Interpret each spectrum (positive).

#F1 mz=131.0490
**W, <10%** 75.0266, 77.0391 [C6H5+ loss of C3H2O], 88.0048, 131.0491 [C9H7O+ (precursor)]
**M, 10-40%** 93.0370, 95.0495
**S, >40%** 103.0545 [C8H7+ loss of CO]
Interpretation: Ion formula C9H7O+; adduct and structure open. tR 5.4 min.
Possible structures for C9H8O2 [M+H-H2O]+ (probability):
0.32 Cinnamic acid, O=C(O)C=Cc1ccccc1
0.68 not listed

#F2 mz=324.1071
**W, <10%** 51.0300, 54.8944, 84.9602, 85.0289 [C4H5O2+], 86.9050, 91.0546 [C7H7+], 96.9655, 97.0287, 106.0654 [C7H8N+], 113.8877, 117.0577, 130.0653 [C9H8N+ loss of C6H10O7], 143.0357, 143.1321, 158.0963 [C11H12N+ loss of C4H6O7], 160.7962, 186.0911 [C12H12NO+ loss of C3H6O6], 229.2835, 247.2666, 260.0912, 306.3137, 324.1076 [C15H18NO7+ (precursor)]
**M, 10-40%** 118.0652 [C8H8N+], 134.0601 [C8H8NO+ loss of C7H10O6], 162.0549 [C9H8NO2+ loss of C6H10O5], 230.0811 [C13H12NO3+ loss of C2H6O4], 242.0808 [C14H12NO3+ loss of CH6O4]
**S, >40%** 146.0599 [C9H8NO+ loss of C6H10O6]
Interpretation: Ion formula C15H18NO7+; adduct and structure open. tR 5.6 min.

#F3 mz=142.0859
**W, <10%** 57.9963, 59.0363, 59.9309, 60.0450 [C2H6NO+ loss of C5H6O], 67.9824, 70.0657 [C4H8N+ loss of C3H4O2], 71.0859 [C5H11+ loss of C2HNO2], 83.0734, 89.9804, 116.9664, 118.9676
**M, 10-40%** 55.0549 [C4H7+ loss of C3H5NO2], 56.9429, 56.9655, 72.9377, 84.0813 [C5H10N+ loss of C2H2O2], 90.9482, 113.9639, 114.0916 [C6H12NO+ loss of CO], 131.9744
**S, >40%** 82.0657 [C5H8N+ loss of C2H4O2], 110.0603 [C6H8NO+ loss of CH4O], 115.0544, 142.0862 [C7H12NO2+ (precursor)]
Interpretation: Ion formula C7H12NO2+; adduct and structure open. tR 6.1 min.

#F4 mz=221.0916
**W, <10%** 69.0704, 78.9973, 81.0703, 94.0656, 104.0497 [C7H6N+ loss of C4H7NO3], 107.0858, 110.1476, 110.9757, 115.0542, 120.0809, 121.1013, 140.0340 [C6H6NO3+ loss of C5H7N], 140.0489, 148.0763, 156.9740, 161.0960, 162.0549, 186.0547, 204.0651, 221.0920 [C11H13N2O3+ (precursor)]
**M, 10-40%** 157.0759 [C10H9N2+ loss of CH2O2 + H2O], 174.9848, 203.0812 [C11H11N2O2+ loss of H2O]
**S, >40%** 130.0651 [C9H8N+ loss of C2H5NO3], 132.0444 [C8H6NO+ loss of C3H7NO2], 158.0599 [C10H8NO+ loss of CH5NO2], 175.0864 [C10H11N2O+ loss of CH2O2]
Interpretation: Ion C11H13N2O3+, likely [M+H]+ of C11H12N2O3; structure open. Class: Indoles and derivatives. tR 4.9 min.
Possible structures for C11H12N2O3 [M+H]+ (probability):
0.39 Oxindolylalanine, NC(CC1C(=O)Nc2ccccc21)C(=O)O
0.05 2-amino-3-(3-hydroxyindol-3-yl)propanoic acid, NC(CC1(O)C=Nc2ccccc21)C(=O)O
0.04 2-(3-amino-2-oxo-3,4-dihydro-1H-quinolin-4-yl)acetic acid, NC1C(=O)Nc2ccccc2C1CC(=O)O
0.03 NC1CC2(O)C(O)c3ccccc3N2C1=O (in silico)
0.49 not listed

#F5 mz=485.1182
**W, <10%** 70.0657 [C4H8N+], 86.9904 [C3H3OS+], 99.0556 [C4H7N2O+], 117.9781, 144.0113 [C5H6NO2S+], 236.0227 [C7H10NO6S+], 308.0906
**M, 10-40%** 55.0549 [C4H7+], 58.9956 [C2H3S+], 72.0813 [C4H10N+], 84.0448 [C4H6NO+], 107.0606 [C6H7N2+], 116.0166 [C4H6NOS+], 119.0527 [C5H11OS+], 130.0498 [C5H8NO3+], 136.0790 [C5H14NOS+], 142.0321 [C6H8NOS+], 145.0607 [C5H9N2O3+], 153.0658 [C7H9N2O2+], 172.0247, 178.0353, 199.0711 [C8H11N2O4+], 233.0588
**S, >40%** 71.9908 [C2H2NS+], 76.0221 [C2H6NS+], 114.0374 [C5H8NS+], 162.0218 [C5H8NO3S+], 179.0484 [C5H11N2O3S+]
Interpretation: Ion C16H29N4O7S3+, likely [M+H]+ of C16H28N4O7S3; structure open. Class: Carboxylic acids and derivatives. tR 5.7 min.
Possible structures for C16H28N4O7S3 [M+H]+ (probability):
0.58 Sulforaphane-glutathione, C[S+]([O-])CCCCN=C(S)SCC(NC(=O)CCC(N)C(=O)O)C(=O)NCC(=O)O
0.42 not listed

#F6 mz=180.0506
**W, <10%** 53.0392 [C4H5+ loss of C2H9NOS2], 58.9956, 61.0113 [C2H5S+ loss of C4H9NOS], 65.0392, 80.0500 [C5H6N+ loss of CH8OS2], 80.9832, 82.0656 [C5H8N+ loss of CH6OS2], 85.0111, 86.0063, 99.0266 [C5H7S+ loss of CH7NOS], 103.0545, 103.0579, 114.0374 [C5H8NS+ loss of CH6OS], 116.0021, 121.0285
**M, 10-40%** 55.0549 [C4H7+ loss of C2H7NOS2], 87.0267 [C4H7S+ loss of C2H7NOS], 97.9917, 120.0809
**S, >40%** 56.9654, 71.9908 [C2H2NS+ loss of C4H12OS], 132.0478 [C5H10NOS+ loss of CH4S]
Interpretation: Ion C6H14NOS2+, likely [M+H]+ of C6H13NOS2; structure open. tR 6.3 min.
Possible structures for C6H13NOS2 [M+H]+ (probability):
0.09 N-hydroxy-5-methylsulfanylpentanethioamide, CSCCCCC(=S)NO
0.04 CSSCCCCC=NO (in silico)
0.87 not listed

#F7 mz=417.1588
**W, <10%** 51.0542, 69.9694, 81.0340 [C5H5O+], 98.9756, 121.9591, 127.8669, 139.1630, 147.1323, 148.9122, 165.9858
**M, 10-40%** 57.0342 [C3H5O+], 69.0340 [C4H5O+], 73.0289 [C3H5O2+], 75.0445 [C3H7O2+], 93.0550 [C3H9O3+], 127.0391 [C6H7O3+], 145.0493 [C6H9O4+], 163.0598 [C6H11O5+]
**S, >40%** 61.0290 [C2H5O2+], 85.0289 [C4H5O2+], 91.0393 [C3H7O3+], 97.0287 [C5H5O2+]
Interpretation: Ion C15H29O13+, likely [M+H]+ of C15H28O13; structure open. Class: Glycerolipids. tR 2.5 min.

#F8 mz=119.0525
**W, <10%** 60.0450, 71.9884, 91.0216 [C3H7OS+ loss of C2H4], 95.0497
**M, 10-40%** 62.9906 [CH3OS+ loss of C4H8], 65.0062 [CH5OS+ loss of C4H6], 72.9377, 113.9639
**S, >40%** 55.0549 [C4H7+ loss of CH4OS], 91.0546, 119.0526 [C5H11OS+ (precursor)]
Interpretation: Ion formula C5H11OS+; adduct and structure open. May be an in-source fragment. tR 8.6 min.

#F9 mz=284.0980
**W, <10%** 110.0352 [C4H4N3O+ loss of C6H10N2O4], 128.0454
**M, 10-40%** 135.0301, 153.0406 [C5H5N4O2+ loss of C5H9NO3]
**S, >40%** 152.0567 [C5H6N5O+ loss of C5H8O4]
Interpretation: Ion C10H14N5O5+, likely [M+H]+ of C10H13N5O5; structure open. Class: Purine nucleosides. tR 4.7 min.
Possible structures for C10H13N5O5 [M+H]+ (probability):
0.37 Guanosine, Nc1nc2c(ncn2C2OC(CO)C(O)C2O)c(=O)[nH]1
0.63 not listed

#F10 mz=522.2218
**W, <10%** 304.1433 [C16H20N2O4+•]
**M, 10-40%** 120.0809 [C8H10N+], 148.0754 [C9H10NO+], 172.0392 [C10H6NO2+], 204.0652 [C11H10NO3+], 211.0865 [C13H11N2O+], 213.1019 [C13H13N2O+], 225.1020 [C14H13N2O+], 237.1020 [C15H13N2O+], 239.1177 [C15H15N2O+], 253.0970 [C15H13N2O2+], 267.1123, 288.1128 [C18H14N3O+], 289.1212 [C18H15N3O+•], 302.1281, 317.1155 [C19H15N3O2+•], 327.1338 [C18H19N2O4+ loss of C10H13NO3], 344.1387 [C18H20N2O5+•], 402.1803 [C21H26N2O6+•], 430.1755 [C22H26N2O7+•], 440.1595 [C23H24N2O7+•], 494.2282 [C27H32N3O6+ loss of CO], 504.2130 [C28H30N3O6+ loss of H2O]
**S, >40%** 434.2068, 462.2018 [C26H28N3O5+ loss of C2H4O2], 472.1861 [C27H26N3O5+ loss of CH6O2], 490.1969 [C27H28N3O6+ loss of CH4O], 522.2229 [C28H32N3O7+ (precursor)]
Interpretation: Ion C28H32N3O7+, likely [M+H]+ of C28H31N3O7; structure open. tR 11.6 min.

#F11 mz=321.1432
**W, <10%** 51.0268, 56.9655, 65.0393, 79.0548, 84.9600, 93.0701, 95.0496 [C6H7O+], 95.0859, 97.1116, 102.9064, 108.0810, 126.0551, 140.0705, 216.2437, 291.7505
**M, 10-40%** 67.0548 [C5H7+], 91.0547 [C7H7+], 94.0655 [C6H8N+], 122.0601 [C7H8NO+ loss of C9H13NO4], 182.0811 [C9H12NO3+ loss of C7H9NO2]
**S, >40%** 136.0757 [C8H10NO+ loss of C8H11NO4], 164.0704 [C9H10NO2+ loss of C7H11NO3]
Interpretation: Ion formula C16H21N2O5+; adduct and structure open. tR 7.6 min.

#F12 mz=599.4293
**W, <10%** 53.0392 [C4H5+], 65.0392 [C5H5+], 97.1017 [C7H13+], 117.0702 [C9H9+], 123.1170 [C9H15+], 135.1169 [C10H15+], 145.1010 [C11H13+], 159.1168 [C12H15+], 161.1325 [C12H17+], 275.2000
**M, 10-40%** 55.0549 [C4H7+], 69.0705 [C5H9+], 83.0861 [C6H11+], 95.0496 [C6H7O+], 105.0702 [C8H9+], 107.0858 [C8H11+], 109.1015 [C8H13+], 119.0857 [C9H11+], 121.1013 [C9H13+], 131.0856 [C10H11+], 133.1012 [C10H13+], 147.1168 [C11H15+]
**S, >40%** 67.0549 [C5H7+], 79.0548 [C6H7+], 81.0704 [C6H9+], 91.0547 [C7H7+], 93.0703 [C7H9+], 95.0859 [C7H11+]
Interpretation: Level 4: C37H59O6+. tR 14.9 min.

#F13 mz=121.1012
**W, <10%** 60.0679, 77.0392 [C6H5+ loss of C3H8], 80.0152, 80.0207, 105.0450, 106.0781
**M, 10-40%** 91.0546 [C7H7+ loss of C2H6], 93.0703 [C7H9+ loss of C2H4], 95.0495, 103.0546, 119.0857
**S, >40%** 79.0546 [C6H7+ loss of C3H6], 105.0701 [C8H9+ loss of CH4], 121.1013 [C9H13+ (precursor)]
Interpretation: Ion formula C9H13+; adduct and structure open. Class: Benzene and substituted derivatives. tR 10.1 min.

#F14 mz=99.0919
**W, <10%** 54.0345 [C3H4N+ loss of C2H7N], 55.0424, 55.0548, 58.0658 [C3H8N+ loss of C2H3N], 59.0372, 60.0450, 67.0297, 67.0423, 70.0657, 71.0609 [C3H7N2+ loss of C2H4], 72.0814, 82.0293
**M, 10-40%** 72.0450, 81.0452, 82.0656 [C5H8N+ loss of NH3], 99.0921 [C5H11N2+ (precursor)]
**S, >40%** 56.0501 [C3H6N+ loss of C2H5N], 57.0454 [C2H5N2+ loss of C3H6], 58.0294
Interpretation: Ion formula C5H11N2+; adduct and structure open. tR 15.3 min.

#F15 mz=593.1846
**W, <10%** 63.9687, 65.0392 [C5H5+], 92.8599, 102.9873, 127.0388, 128.0743, 132.0208, 135.0443 [C8H7O2+], 149.0231 [C8H5O3+], 220.8195, 223.2065, 295.8685, 296.9116, 473.0629, 512.8091
**M, 10-40%** 119.0491 [C8H7O+], 147.0439 [C9H7O2+]
**S, >40%** 91.0546 [C7H7+], 175.0388 [C10H7O3+], 207.0650 [C11H11O4+]
Interpretation: Ion formula C28H33O14+; adduct and structure open. Class: Cinnamic acids and derivatives. tR 8.4 min.

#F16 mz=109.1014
**W, <10%** 55.0549 [C4H7+ loss of C4H6], 65.0392 [C5H5+ loss of C3H8], 68.0251, 68.0501, 69.0704 [C5H9+ loss of C3H4], 70.0950, 85.0099, 90.9480, 94.0417, 97.0080, 103.0807
**M, 10-40%** 53.0393 [C4H5+ loss of C4H8], 67.0296, 72.9378, 79.0547 [C6H7+ loss of C2H6], 81.0340
**S, >40%** 67.0549 [C5H7+ loss of C3H6], 81.0704 [C6H9+ loss of C2H4], 109.1014 [C8H13+ (precursor)]
Interpretation: Ion formula C8H13+; adduct and structure open. tR 4.4 min.

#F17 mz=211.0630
**W, <10%** 53.0393 [C4H5+ loss of C3H10O5S], 56.9655, 57.0342 [C3H5O+ loss of C4H10O4S], 69.0340 [C4H5O+ loss of C3H10O4S], 73.0290 [C3H5O2+ loss of C4H10O3S], 79.0548 [C6H7+ loss of CH8O5S], 81.0453, 81.0704 [C6H9+ loss of CH6O5S], 83.0497 [C5H7O+ loss of C2H8O4S], 85.0289 [C4H5O2+ loss of C3H10O3S], 89.0237 [C3H5O3+ loss of C4H10O2S], 95.0859 [C7H11+ loss of H4O5S], 102.9852 [C3H3O2S+ loss of C4H12O3], 109.0651 [C7H9O+ loss of H6O4S], 121.0319 [C4H9O2S+ loss of C3H6O3]
**M, 10-40%** 55.0185 [C3H3O+ loss of C4H12O4S], 62.9905 [CH3OS+ loss of C6H12O4], 67.0549 [C5H7+ loss of C2H8O5S], 74.9904 [C2H3OS+ loss of C5H12O4], 87.0268 [C4H7S+ loss of C3H8O5], 93.0009 [C2H5O2S+ loss of C5H10O3], 101.0601 [C5H9O2+ loss of C2H6O3S], 105.0371 [C4H9OS+ loss of C3H6O4], 147.0474 [C6H11O2S+ loss of CH2O2 + H2O], 211.0632 [C7H15O5S+ (precursor)]
**S, >40%** 55.0549 [C4H7+ loss of C3H8O5S], 120.9955 [C3H5O3S+ loss of C4H10O2], 193.0528 [C7H13O4S+ loss of H2O]
Interpretation: Ion C7H15O5S+, likely [M+H]+ of C7H14O5S; structure open. tR 4.6 min.

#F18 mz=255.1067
**W, <10%** 53.0394 [C4H5+], 78.0343, 79.0547 [C6H7+ loss of C3H12O8], 81.0340 [C5H5O+ loss of C4H14O7], 83.0860 [C6H11+ loss of C3H8O8], 121.1013, 177.8594, 207.9358
**M, 10-40%** 55.0549 [C4H7+], 57.0705 [C4H9+ loss of C5H10O8], 67.0549 [C5H7+ loss of C4H12O8], 69.0342 [C4H5O+ loss of C5H14O7], 69.0705 [C5H9+ loss of C4H10O8], 73.0290 [C3H5O2+ loss of C6H14O6], 75.0446 [C3H7O2+ loss of C6H12O6], 81.0705 [C6H9+ loss of C3H10O8], 93.0550 [C3H9O3+ loss of C6H10O5], 95.0860 [C7H11+ loss of C2H8O8], 127.0391 [C6H7O3+ loss of C3H12O5], 145.0495 [C6H9O4+ loss of C3H10O4], 170.9903, 219.8407
**S, >40%** 57.0342 [C3H5O+ loss of C6H14O7], 61.0291 [C2H5O2+ loss of C7H14O6], 85.0289 [C4H5O2+ loss of C5H14O6], 91.0394 [C3H7O3+ loss of C6H12O5], 97.0287 [C5H5O2+ loss of C4H14O6], 123.0553
Interpretation: Ion C9H19O8+, likely [M+H]+ of C9H18O8; structure open. tR 2.5 min.
Possible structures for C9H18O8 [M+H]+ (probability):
0.18 OCC(O)COC1OC(CO)C(O)C(O)C1O
0.12 2-(alpha-galactosyl)glycerol, OCC(CO)OC1OC(CO)C(O)C(O)C1O
0.70 not listed

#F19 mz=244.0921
**W, <10%** 56.0501 [C3H6N+ loss of C6H8N2O5], 69.0453, 70.0657, 83.0609, 85.0289, 112.0507, 129.0659 [C5H9N2O2+ loss of C4H5NO3], 198.0872 [C8H12N3O3+ loss of CH2O2], 244.0925 [C9H14N3O5+ (precursor)]
**M, 10-40%** 130.0499 [C5H8NO3+ loss of C4H6N2O2], 181.0606 [C8H9N2O3+ loss of CH5NO2], 227.0661 [C9H11N2O5+ loss of NH3]
**S, >40%** 84.0449 [C4H6NO+ loss of C5H8N2O4]
Interpretation: Ion C9H14N3O5+, likely [M+H]+ of C9H13N3O5; structure open. Class: Carboxylic acids and derivatives. tR 2.5 min.
Possible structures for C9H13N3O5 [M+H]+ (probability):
0.58 gamma-Glutamyl-beta-cyanoalanine, N#CCC(NC(=O)CCC(N)C(=O)O)C(=O)O
0.42 not listed

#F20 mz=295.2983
**W, <10%** 84.9601, 88.0743, 101.9291, 107.8939, 210.8678, 220.0783
**M, 10-40%** 55.0550 [C4H7+], 57.0705 [C4H9+], 71.0497 [C4H7O+], 71.0862 [C5H11+], 79.0549 [C6H7+], 83.0861 [C6H11+], 97.1016 [C7H13+ loss of C13H26O], 111.1174 [C8H15+ loss of C12H24O], 123.1169 [C9H15+ loss of C11H24O]
**S, >40%** 67.0549 [C5H7+], 69.0704 [C5H9+], 81.0705 [C6H9+], 95.0859 [C7H11+], 109.1014 [C8H13+ loss of C12H26O]
Interpretation: Ion formula C20H39O+; adduct and structure open. tR 0.6 min.

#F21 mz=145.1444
**W, <10%** 60.9871, 75.0265, 78.9975, 89.1077, 97.0079, 97.0764, 99.0443, 114.1027 [C5H12N3+ loss of CH5N], 121.9662, 128.1182 [C6H14N3+ loss of NH3]
**M, 10-40%** 57.0453 [C2H5N2+ loss of C4H12N2], 74.0718, 93.0370, 122.0193, 145.1446 [C6H17N4+ (precursor)]
**S, >40%** 72.0813 [C4H10N+ loss of C2H7N3]
Interpretation: Ion C6H17N4+, likely [M+H]+ of C6H16N4; structure open. Class: Organonitrogen compounds. tR 2.2 min.
Possible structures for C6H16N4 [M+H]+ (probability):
0.17 N6-Methylagmatine, CNC(=N)NCCCCN
0.83 not listed

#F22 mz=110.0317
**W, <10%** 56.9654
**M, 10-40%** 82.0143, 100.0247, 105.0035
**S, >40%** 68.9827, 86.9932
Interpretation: Unknown. tR 2.0 min.

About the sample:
Source: Arabidopsis thaliana
MS platform: Q Exactive
Study design: Arabidopsis thaliana wild type (Col) and a sulfotransferase 2a (st2a) mutant were wounded and leaves sampled 0 to 6 hours afterwards. Plants were grown under ambient light or far-red enriched light, to study how genotype and light affect the wound response metabolome.
Preparation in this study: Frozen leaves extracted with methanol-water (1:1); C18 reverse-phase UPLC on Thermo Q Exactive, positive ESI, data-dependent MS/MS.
Time: 6 h after wounding
Material: leaves
Setting: far-red enriched light
Method: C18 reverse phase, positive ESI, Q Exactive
Genotype: sulfotransferase 2a mutant
Extract: methanol-water (1:1)
Treatment: wounding
Project: Athaliana WT mutant 0-6h positive mode
Repository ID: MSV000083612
